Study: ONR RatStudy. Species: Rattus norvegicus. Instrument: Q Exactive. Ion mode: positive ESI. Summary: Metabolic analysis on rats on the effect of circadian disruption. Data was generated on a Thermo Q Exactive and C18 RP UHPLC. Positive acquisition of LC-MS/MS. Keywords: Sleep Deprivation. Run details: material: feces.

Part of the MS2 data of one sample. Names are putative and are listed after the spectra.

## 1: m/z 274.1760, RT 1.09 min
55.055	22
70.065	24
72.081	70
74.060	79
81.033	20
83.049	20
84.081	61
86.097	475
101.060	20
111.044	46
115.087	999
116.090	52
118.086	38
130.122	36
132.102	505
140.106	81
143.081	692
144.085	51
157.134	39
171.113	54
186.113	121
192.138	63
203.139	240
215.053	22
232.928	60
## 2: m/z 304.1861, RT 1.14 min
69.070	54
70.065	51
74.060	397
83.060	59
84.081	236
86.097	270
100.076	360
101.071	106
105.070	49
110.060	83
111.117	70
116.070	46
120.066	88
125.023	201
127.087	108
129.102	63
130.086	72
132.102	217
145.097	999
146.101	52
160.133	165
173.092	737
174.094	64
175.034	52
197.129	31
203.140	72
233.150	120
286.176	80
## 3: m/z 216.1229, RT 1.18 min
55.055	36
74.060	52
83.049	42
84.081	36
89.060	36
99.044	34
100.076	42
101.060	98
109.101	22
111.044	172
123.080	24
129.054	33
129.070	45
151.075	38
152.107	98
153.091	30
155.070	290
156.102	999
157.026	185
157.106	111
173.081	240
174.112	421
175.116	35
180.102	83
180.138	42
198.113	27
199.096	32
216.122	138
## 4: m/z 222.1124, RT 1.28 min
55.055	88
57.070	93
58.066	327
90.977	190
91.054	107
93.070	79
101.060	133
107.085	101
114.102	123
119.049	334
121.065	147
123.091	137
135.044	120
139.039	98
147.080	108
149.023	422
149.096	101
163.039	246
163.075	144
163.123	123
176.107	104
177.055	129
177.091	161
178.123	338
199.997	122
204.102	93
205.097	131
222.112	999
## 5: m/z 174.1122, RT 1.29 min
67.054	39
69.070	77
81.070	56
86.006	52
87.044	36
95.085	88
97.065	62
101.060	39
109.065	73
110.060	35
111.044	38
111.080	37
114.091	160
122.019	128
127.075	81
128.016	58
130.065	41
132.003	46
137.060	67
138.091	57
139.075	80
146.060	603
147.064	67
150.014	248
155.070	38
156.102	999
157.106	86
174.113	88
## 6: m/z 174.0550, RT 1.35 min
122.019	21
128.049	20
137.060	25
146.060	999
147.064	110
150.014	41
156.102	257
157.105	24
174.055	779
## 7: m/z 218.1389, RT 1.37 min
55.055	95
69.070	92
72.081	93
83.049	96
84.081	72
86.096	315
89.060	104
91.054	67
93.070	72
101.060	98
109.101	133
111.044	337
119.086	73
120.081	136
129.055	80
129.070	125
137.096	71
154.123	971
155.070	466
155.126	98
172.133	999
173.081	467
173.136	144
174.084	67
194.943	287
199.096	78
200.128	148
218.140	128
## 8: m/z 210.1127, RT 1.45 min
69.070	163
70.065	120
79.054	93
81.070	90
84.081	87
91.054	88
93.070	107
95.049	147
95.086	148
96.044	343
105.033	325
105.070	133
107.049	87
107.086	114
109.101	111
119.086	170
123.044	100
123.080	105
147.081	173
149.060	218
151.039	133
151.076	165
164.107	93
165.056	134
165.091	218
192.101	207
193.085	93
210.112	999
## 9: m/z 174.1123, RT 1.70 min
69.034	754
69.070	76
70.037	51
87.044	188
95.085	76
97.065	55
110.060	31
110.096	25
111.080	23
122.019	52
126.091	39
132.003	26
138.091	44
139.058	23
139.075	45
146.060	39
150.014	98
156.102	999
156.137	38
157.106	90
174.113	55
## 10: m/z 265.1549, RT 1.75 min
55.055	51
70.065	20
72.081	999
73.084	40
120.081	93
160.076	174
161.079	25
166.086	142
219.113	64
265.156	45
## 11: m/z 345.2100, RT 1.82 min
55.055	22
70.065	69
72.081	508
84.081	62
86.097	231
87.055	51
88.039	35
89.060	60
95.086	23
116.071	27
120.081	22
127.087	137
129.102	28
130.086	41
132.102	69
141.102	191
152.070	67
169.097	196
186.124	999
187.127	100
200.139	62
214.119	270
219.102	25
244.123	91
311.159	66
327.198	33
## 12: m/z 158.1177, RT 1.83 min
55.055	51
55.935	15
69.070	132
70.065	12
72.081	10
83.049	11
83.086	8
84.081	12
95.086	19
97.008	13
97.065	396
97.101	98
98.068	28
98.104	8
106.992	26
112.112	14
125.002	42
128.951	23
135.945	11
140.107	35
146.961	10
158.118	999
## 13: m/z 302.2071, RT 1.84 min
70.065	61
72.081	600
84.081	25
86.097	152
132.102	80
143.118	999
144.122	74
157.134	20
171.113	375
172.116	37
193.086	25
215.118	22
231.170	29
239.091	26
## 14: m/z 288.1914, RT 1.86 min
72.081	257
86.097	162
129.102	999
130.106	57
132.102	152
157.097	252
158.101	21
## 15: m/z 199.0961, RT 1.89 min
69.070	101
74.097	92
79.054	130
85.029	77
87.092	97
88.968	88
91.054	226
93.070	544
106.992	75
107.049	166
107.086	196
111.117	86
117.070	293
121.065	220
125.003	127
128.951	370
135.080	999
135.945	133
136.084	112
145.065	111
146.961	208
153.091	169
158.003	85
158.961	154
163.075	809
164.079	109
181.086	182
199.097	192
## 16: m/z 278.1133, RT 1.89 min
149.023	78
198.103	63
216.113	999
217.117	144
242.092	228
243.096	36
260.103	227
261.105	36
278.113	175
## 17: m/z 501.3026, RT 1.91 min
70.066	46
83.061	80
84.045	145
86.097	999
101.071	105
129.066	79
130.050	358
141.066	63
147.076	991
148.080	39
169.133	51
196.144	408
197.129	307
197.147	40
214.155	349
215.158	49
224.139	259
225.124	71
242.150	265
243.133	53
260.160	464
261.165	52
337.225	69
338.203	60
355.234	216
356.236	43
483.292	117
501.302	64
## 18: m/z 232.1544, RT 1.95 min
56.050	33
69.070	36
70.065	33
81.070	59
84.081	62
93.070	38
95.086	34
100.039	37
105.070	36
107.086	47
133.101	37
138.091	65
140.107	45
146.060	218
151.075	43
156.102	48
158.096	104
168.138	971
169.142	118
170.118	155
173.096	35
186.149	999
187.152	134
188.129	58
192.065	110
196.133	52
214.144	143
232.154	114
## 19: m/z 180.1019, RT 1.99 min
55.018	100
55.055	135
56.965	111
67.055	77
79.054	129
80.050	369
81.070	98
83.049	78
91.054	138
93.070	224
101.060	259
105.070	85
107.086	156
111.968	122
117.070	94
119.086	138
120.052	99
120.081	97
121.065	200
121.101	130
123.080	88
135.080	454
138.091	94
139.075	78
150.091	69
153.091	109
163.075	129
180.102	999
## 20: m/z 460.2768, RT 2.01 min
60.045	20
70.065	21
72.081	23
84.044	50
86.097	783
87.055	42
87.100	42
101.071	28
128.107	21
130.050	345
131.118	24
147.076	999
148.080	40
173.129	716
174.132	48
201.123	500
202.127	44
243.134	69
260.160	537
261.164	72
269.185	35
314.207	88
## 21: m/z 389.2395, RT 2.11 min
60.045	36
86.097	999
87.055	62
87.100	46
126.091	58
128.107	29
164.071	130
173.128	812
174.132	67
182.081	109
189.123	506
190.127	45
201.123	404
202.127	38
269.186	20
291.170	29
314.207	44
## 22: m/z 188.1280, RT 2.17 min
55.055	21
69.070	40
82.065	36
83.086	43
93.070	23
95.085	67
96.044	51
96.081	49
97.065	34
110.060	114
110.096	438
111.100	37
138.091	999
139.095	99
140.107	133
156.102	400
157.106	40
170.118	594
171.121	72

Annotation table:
1 (274.1760): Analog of Ala-Ala-Ala (CC(N)C(=O)NC(C)C(=O)NC(C)C(=O)O); mass difference +42.0470, +C3H6. Formula C12H23N3O4, [M+H]+. The link is tentative.
Peak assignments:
115.087 = C5H11N2O+
132.102 = C6H14NO2+
143.081 = C6H11N2O2+
157.134 = C8H17N2O+
203.139 = C9H19N2O3+
2 (304.1861): C13H26N3O5+; most likely C13H25N3O5 as [M+H]+. No structure assigned. Likely class: Polypeptides.
Candidates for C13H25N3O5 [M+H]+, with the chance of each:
Ala-Thr-Leu, CC(C)CC(NC(=O)C(NC(=O)C(C)N)C(C)O)C(=O)O, p=0.10
Thr-Ala-Leu, CC(C)CC(NC(=O)C(C)NC(=O)C(N)C(C)O)C(=O)O, p=0.06
Ala-Thr-Ile, CCC(C)C(NC(=O)C(NC(=O)C(C)N)C(C)O)C(=O)O, p=0.04
other, p=0.80
Peak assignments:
69.070 = C5H9+
70.065 = C4H8N+
74.060 = C3H8NO+
83.060 = C4H7N2+
84.081 = C5H10N+
86.097 = C5H12N+
100.076 = C5H10NO+
101.071 = C4H9N2O+
105.070 = C8H9+
110.060 = C6H8NO+
111.117 = C8H15+
116.070 = C5H10NO2+
120.066 = C4H10NO3+
125.023 = C6H5O3+
127.087 = C6H11N2O+
129.102 = C6H13N2O+
130.086 = C6H12NO2+
132.102 = C6H14NO2+
145.097 = C6H13N2O2+
160.133 = C8H18NO2+
173.092 = C7H13N2O3+
175.034 = C5H7N2O5+
203.140 = C9H19N2O3+
233.150 = C10H21N2O4+
286.176 = C13H24N3O4+
3 (216.1229): C10H18NO4+; most likely C10H17NO4 as [M+H]+. No structure assigned.
Peak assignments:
74.060 = C3H8NO+
83.049 = C5H7O+
100.076 = C5H10NO+
101.060 = C5H9O2+
111.044 = C6H7O2+
152.107 = C9H14NO+
155.070 = C8H11O3+
156.102 = C8H14NO2+
173.081 = C8H13O4+
174.112 = C8H16NO3+
180.102 = C10H14NO2+
216.122 = C10H18NO4+ (precursor)
4 (222.1124): C12H16NO3+; most likely C12H15NO3 as [M+H]+. No structure assigned.
Peak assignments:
55.055 = C4H7+
57.070 = C4H9+
58.066 = C3H8N+
91.054 = C7H7+
93.070 = C7H9+
101.060 = C5H9O2+
107.085 = C8H11+
119.049 = C8H7O+
121.065 = C8H9O+
135.044 = C8H7O2+
139.039 = C7H7O3+
147.080 = C10H11O+
149.023 = C8H5O3+
149.096 = C10H13O+
163.039 = C9H7O3+
163.075 = C10H11O2+
176.107 = C11H14NO+
177.055 = C10H9O3+
177.091 = C11H13O2+
178.123 = C11H16NO+
204.102 = C12H14NO2+
222.112 = C12H16NO3+ (precursor)
5 (174.1122): Ion formula C8H16NO3+; adduct and structure open.
Peak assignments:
69.070 = C5H9+
81.070 = C6H9+
95.085 = C7H11+
97.065 = C6H9O+
109.065 = C7H9O+
114.091 = C6H12NO+
127.075 = C7H11O2+
138.091 = C8H12NO+
139.075 = C8H11O2+
156.102 = C8H14NO2+
174.113 = C8H16NO3+ (precursor)
6 (174.0550): C10H8NO2+; most likely C10H7NO2 as [M+H]+. No structure assigned.
Candidates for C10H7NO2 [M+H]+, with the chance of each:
2-quinolinecarboxylic acid, O=C(O)c1ccc2ccccc2n1, p=0.48
other, p=0.52
Peak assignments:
146.060 = C9H8NO+
174.055 = C10H8NO2+ (precursor)
7 (218.1389): Ion formula C10H20NO4+; adduct and structure open. Likely class: Carboxylic acids and derivatives.
Peak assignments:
55.055 = C4H7+
69.070 = C5H9+
72.081 = C4H10N+
83.049 = C5H7O+
84.081 = C5H10N+
86.096 = C5H12N+
89.060 = C4H9O2+
91.054 = C7H7+
93.070 = C7H9+
101.060 = C5H9O2+
109.101 = C8H13+
111.044 = C6H7O2+
119.086 = C9H11+
120.081 = C8H10N+
129.055 = C6H9O3+
129.070 = C10H9+
137.096 = C9H13O+
154.123 = C9H16NO+
155.070 = C8H11O3+
172.133 = C9H18NO2+
173.081 = C8H13O4+
200.128 = C10H18NO3+
218.140 = C10H20NO4+ (precursor)
8 (210.1127): C11H16NO3+; most likely C11H15NO3 as [M+H]+. No structure assigned.
Peak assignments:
69.070 = C5H9+
70.065 = C4H8N+
79.054 = C6H7+
81.070 = C6H9+
84.081 = C5H10N+
91.054 = C7H7+
93.070 = C7H9+
95.049 = C6H7O+
95.086 = C7H11+
96.044 = C5H6NO+
105.033 = C7H5O+
105.070 = C8H9+
107.049 = C7H7O+
107.086 = C8H11+
109.101 = C8H13+
119.086 = C9H11+
123.044 = C7H7O2+
123.080 = C8H11O+
147.081 = C10H11O+
149.060 = C9H9O2+
151.039 = C8H7O3+
151.076 = C9H11O2+
164.107 = C10H14NO+
165.091 = C10H13O2+
192.101 = C11H14NO2+
193.085 = C11H13O3+
210.112 = C11H16NO3+ (precursor)
9 (174.1123): Ion formula C8H16NO3+; adduct and structure open.
Peak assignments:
69.034 = C4H5O+
69.070 = C5H9+
87.044 = C4H7O2+
95.085 = C7H11+
97.065 = C6H9O+
138.091 = C8H12NO+
139.075 = C8H11O2+
156.102 = C8H14NO2+
174.113 = C8H16NO3+ (precursor)
10 (265.1549): [M+H]+, C14H20N2O3, CC(C)C(N)C(=O)NC(Cc1ccccc1)C(=O)O, Valylphenylalanine [level 2].
Peak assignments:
55.055 = C4H7+
70.065 = C4H8N+
72.081 = C4H10N+ valine immonium
120.081 = C8H10N+ phenylalanine immonium
166.086 = C9H12NO2+ (piece *NC(Cc1ccccc1)C(=O)O)
265.156 = C14H21N2O3+ (precursor)
11 (345.2100): C15H29N4O5+; most likely C15H28N4O5 as [M+H]+. No structure assigned.
Candidates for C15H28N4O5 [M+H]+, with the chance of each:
Asn-Val-Ile, CCC(C)C(NC(=O)C(NC(=O)C(N)CC(N)=O)C(C)C)C(=O)O, p=0.11
Asn-Val-Leu, CC(C)CC(NC(=O)C(NC(=O)C(N)CC(N)=O)C(C)C)C(=O)O, p=0.05
other, p=0.84
Peak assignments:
70.065 = C4H8N+
72.081 = C4H10N+
84.081 = C5H10N+
86.097 = C5H12N+
87.055 = C3H7N2O+
89.060 = C4H9O2+
127.087 = C6H11N2O+
130.086 = C6H12NO2+
132.102 = C6H14NO2+
141.102 = C7H13N2O+
152.070 = C8H10NO2+
169.097 = C8H13N2O2+
186.124 = C8H16N3O2+
200.139 = C9H18N3O2+
214.119 = C9H16N3O3+
12 (158.1177): Ion formula C8H16NO2+; adduct and structure open.
Peak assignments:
55.055 = C4H7+
69.070 = C5H9+
95.086 = C7H11+
97.065 = C6H9O+
97.101 = C7H13+
140.107 = C8H14NO+
158.118 = C8H16NO2+ (precursor)
13 (302.2071): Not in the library, but it fragments like H-Leu-Ile-OH (CCC(C)C(NC(=O)C(N)CC(C)C)C(=O)O) offset by +57.0215 = +C2H3NO. Ion C14H28N3O4+, neutral C14H27N3O4. The link is tentative.
Peak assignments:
70.065 = C4H8N+
72.081 = C4H10N+
84.081 = C5H10N+
86.097 = C5H12N+
132.102 = C6H14NO2+
143.118 = C7H15N2O+
14 (288.1914): C13H26N3O4+; most likely C13H25N3O4 as [M+H]+. No structure assigned. Likely class: Carboxylic acids and derivatives.
Candidates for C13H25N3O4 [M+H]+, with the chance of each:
Gly-Val-Leu, CC(C)CC(NC(=O)C(NC(=O)CN)C(C)C)C(=O)O, p=0.32
Gly-Val-Ile, CCC(C)C(NC(=O)C(NC(=O)CN)C(C)C)C(=O)O, p=0.07
other, p=0.61
Peak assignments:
72.081 = C4H10N+
86.097 = C5H12N+
129.102 = C6H13N2O+
132.102 = C6H14NO2+
157.097 = C7H13N2O2+
15 (199.0961): C10H15O4+; most likely C10H14O4 as [M+H]+. No structure assigned.
Peak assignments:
69.070 = C5H9+
79.054 = C6H7+
85.029 = C4H5O2+
91.054 = C7H7+
93.070 = C7H9+
107.049 = C7H7O+
107.086 = C8H11+
111.117 = C8H15+
117.070 = C9H9+
121.065 = C8H9O+
135.080 = C9H11O+
145.065 = C10H9O+
153.091 = C9H13O2+
163.075 = C10H11O2+
181.086 = C10H13O3+
199.097 = C10H15O4+ (precursor)
16 (278.1133): C13H16N3O4+; most likely C13H15N3O4 as [M+H]+. No structure assigned.
Peak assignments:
149.023 = C8H5O3+
198.103 = C12H12N3+
216.113 = C12H14N3O+
242.092 = C13H12N3O2+
260.103 = C13H14N3O3+
278.113 = C13H16N3O4+ (precursor)
17 (501.3026): C22H41N6O7+; most likely C22H40N6O7 as [M+H]+. No structure assigned. Likely class: Polypeptides.
Candidates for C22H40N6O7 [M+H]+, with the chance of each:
CC(C)CC(NC(=O)C(N)CCC(N)=O)C(=O)NC(CC(C)C)C(=O)NC(CCC(N)=O)C(=O)O (in silico), p=0.11
CCC(C)C(NC(=O)C(N)CCC(N)=O)C(=O)NC(CC(C)C)C(=O)NC(CCC(N)=O)C(=O)O (in silico), p=0.04
other, p=0.85
Peak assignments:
70.066 = C4H8N+
83.061 = C4H7N2+
84.045 = C4H6NO+
86.097 = C5H12N+
101.071 = C4H9N2O+
129.066 = C5H9N2O2+
130.050 = C5H8NO3+
141.066 = C6H9N2O2+
147.076 = C5H11N2O3+
169.133 = C9H17N2O+
196.144 = C10H18N3O+
197.129 = C10H17N2O2+
214.155 = C10H20N3O2+
224.139 = C11H18N3O2+
225.124 = C11H17N2O3+
242.150 = C11H20N3O3+
260.160 = C11H22N3O4+
338.203 = C12H28N5O6+
355.234 = C17H31N4O4+
483.292 = C22H39N6O6+
501.302 = C22H41N6O7+ (precursor)
18 (232.1544): Ion formula C11H22NO4+; adduct and structure open. Likely class: Carboxylic acids and derivatives.
Peak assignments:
81.070 = C6H9+
84.081 = C5H10N+
107.086 = C8H11+
138.091 = C8H12NO+
140.107 = C8H14NO+
151.075 = C9H11O2+
156.102 = C8H14NO2+
168.138 = C10H18NO+
170.118 = C9H16NO2+
186.149 = C10H20NO2+
188.129 = C9H18NO3+
196.133 = C11H18NO2+
214.144 = C11H20NO3+
232.154 = C11H22NO4+ (precursor)
19 (180.1019): Ion formula C10H14NO2+; adduct and structure open.
Peak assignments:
55.018 = C3H3O+
55.055 = C4H7+
67.055 = C5H7+
79.054 = C6H7+
80.050 = C5H6N+
81.070 = C6H9+
83.049 = C5H7O+
91.054 = C7H7+
93.070 = C7H9+
101.060 = C5H9O2+
105.070 = C8H9+
107.086 = C8H11+
117.070 = C9H9+
119.086 = C9H11+
120.081 = C8H10N+
121.065 = C8H9O+
123.080 = C8H11O+
135.080 = C9H11O+
138.091 = C8H12NO+
139.075 = C8H11O2+
150.091 = C9H12NO+
153.091 = C9H13O2+
163.075 = C10H11O2+
180.102 = C10H14NO2+ (precursor)
20 (460.2768): C20H38N5O7+; most likely C20H37N5O7 as [M+H]+. No structure assigned.
Peak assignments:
84.044 = C4H6NO+
86.097 = C5H12N+
87.055 = C3H7N2O+
130.050 = C5H8NO3+
147.076 = C5H11N2O3+
173.129 = C8H17N2O2+
201.123 = C9H17N2O3+
243.134 = C11H19N2O4+
260.160 = C11H22N3O4+
314.207 = C15H28N3O4+
21 (389.2395): C17H33N4O6+; most likely C17H32N4O6 as [M+H]+. No structure assigned. Likely class: Polypeptides.
Candidates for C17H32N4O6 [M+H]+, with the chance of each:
CC(C)CC(NC(=O)C(N)CO)C(=O)NC(CC(C)C)C(=O)NCC(=O)O (in silico), p=0.12
CCC(C)C(NC(=O)C(N)CO)C(=O)NC(CC(C)C)C(=O)NCC(=O)O (in silico), p=0.03
other, p=0.85
Peak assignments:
86.097 = C5H12N+
87.055 = C3H7N2O+
126.091 = C7H12NO+
164.071 = C9H10NO2+
173.128 = C8H17N2O2+
182.081 = C9H12NO3+
189.123 = C8H17N2O3+
201.123 = C9H17N2O3+
314.207 = C15H28N3O4+
22 (188.1280): C9H18NO3+; most likely C9H17NO3 as [M+H]+. No structure assigned.
Peak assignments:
83.086 = C6H11+
95.085 = C7H11+
96.044 = C5H6NO+
96.081 = C6H10N+
110.060 = C6H8NO+
110.096 = C7H12N+
138.091 = C8H12NO+
140.107 = C8H14NO+
156.102 = C8H14NO2+
170.118 = C9H16NO2+
